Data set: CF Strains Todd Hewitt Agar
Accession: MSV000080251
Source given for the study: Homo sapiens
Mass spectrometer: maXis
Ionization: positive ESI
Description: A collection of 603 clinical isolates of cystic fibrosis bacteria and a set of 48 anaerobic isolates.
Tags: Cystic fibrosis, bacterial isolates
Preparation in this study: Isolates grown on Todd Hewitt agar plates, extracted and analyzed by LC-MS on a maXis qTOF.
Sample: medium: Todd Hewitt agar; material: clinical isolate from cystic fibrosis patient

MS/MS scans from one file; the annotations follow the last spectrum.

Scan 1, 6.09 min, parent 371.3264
69.9584  33
81.0711  46
82.0706  33
85.1038  37
95.0813  34
109.1016  63 (C8H13+)
111.1183  32
114.0969  46
121.1002  36
123.1178  52
131.8443  33
133.0339  32
148.0742  32
152.0557  38
168.0559  45
170.9962  36
193.0317  34
211.2052  115 (C14H27O+ (loss of C7H16N2O2))
228.0806  38
267.1325  34
268.0678  38
268.1941  31
268.2629  999 (C17H34NO+ (loss of C4H9NO2))
269.0985  31
269.2645  213
274.1407  35
324.0366  35
353.1918  42
Scan 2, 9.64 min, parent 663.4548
87.0450  132
117.0913  105
184.0682  74
233.2343  77
271.2225  66
273.1871  65
286.1281  74
320.2796  65
339.0831  70
383.1372  82 (C22H24O4P+)
384.1436  71
397.2364  70
401.2681  72
439.2069  265
440.2059  67
495.2650  999 (C30H40O4P+ (loss of C12H24))
496.2712  470
497.2658  81
533.3114  66
551.3308  795 (C34H48O4P+ (loss of C8H16))
551.4387  63
552.3351  427
553.3330  122
607.3910  461 (C38H56O4P+ (loss of C4H8))
608.3882  176
609.3956  81
660.4796  124
663.4537  102 (C42H64O4P+ precursor)
Scan 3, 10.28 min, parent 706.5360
87.0420  162
131.0349  134
176.9952  134 (C5H6O5P+)
183.8412  186
184.0738  999
185.0778  196
204.0695  144
207.1337  194
219.1624  127
245.1680  144
312.2503  134 (C18H34NO3+)
329.0254  129
356.8242  134
429.2221  176
439.1967  184
467.3036  149
480.8423  129
495.2667  137
498.5123  134
551.3267  313
552.3228  311
561.4658  139
563.5051  298 (C36H67O4+ (loss of C2H10NO4P))
607.3877  318
663.4463  365
664.4551  273
666.4592  189
704.5545  132
Scan 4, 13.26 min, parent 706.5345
111.1230  117
164.0097  102 (C4H7NO4P+)
180.0419  80 (C5H11NO4P+)
182.0158  72
184.0724  999 (C5H15NO4P+)
194.0935  96 (C7H17NO3P+)
226.9508  128
235.2358  72
299.2545  71
300.2664  88 (C21H34N+)
316.8020  83
324.2473  77
325.2740  117 (C20H37O3+)
328.2797  92
337.9706  108
352.2282  76 (C23H30NO2+)
358.7423  91
429.3214  99
450.9143  77
462.7087  82
476.6758  83
495.2514  96
523.4741  102
523.5143  72
524.3653  80 (C26H55NO7P+ (loss of C12H22O))
607.3850  79
663.4443  86
665.4772  80
Scan 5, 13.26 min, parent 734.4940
83.0876  188
105.0713  130
121.1031  130
123.1176  115 (C9H15+)
135.1169  134 (C10H15+)
150.1348  107
184.0712  494
185.0834  118
200.9535  109
216.9254  148
225.2224  111 (C15H29O+)
226.9493  158
278.0147  105
312.8586  103
313.2666  107
325.2717  182 (C20H37O3+)
339.2853  136
372.9048  124
402.8259  164
467.2224  120
479.2008  115 (C21H36O10P+)
494.2521  122 (C22H41NO9P+)
549.4886  999 (C35H65O4+ (loss of C3H8NO6P))
550.4888  168
551.4920  263
581.2134  113
589.5292  140
695.4388  107

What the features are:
1 (371.3264): Ion formula C21H43N2O3+; adduct and structure open. (p = 0.99)
2 (663.4548): Tentative: Tris(2,4-di-tert-butylphenyl)phosphate (C42H63O4P, [M+H]+), CC(C)(C)c1ccc(OP(=O)(Oc2ccc(C(C)(C)C)cc2C(C)(C)C)Oc2ccc(C(C)(C)C)cc2C(C)(C)C)c(C(C)(C)C)c1, or a close isomer.
3 (706.5360): phosphatidylcholine; PC 30:0; C38H76NO8P; [M+H]+.
4 (706.5345): Lipid: PC 30:0 (C38H76NO8P, [M+H]+).
5 (734.4940): phosphatidylserine; PS 32:1; C38H72NO10P; [M+H]+.
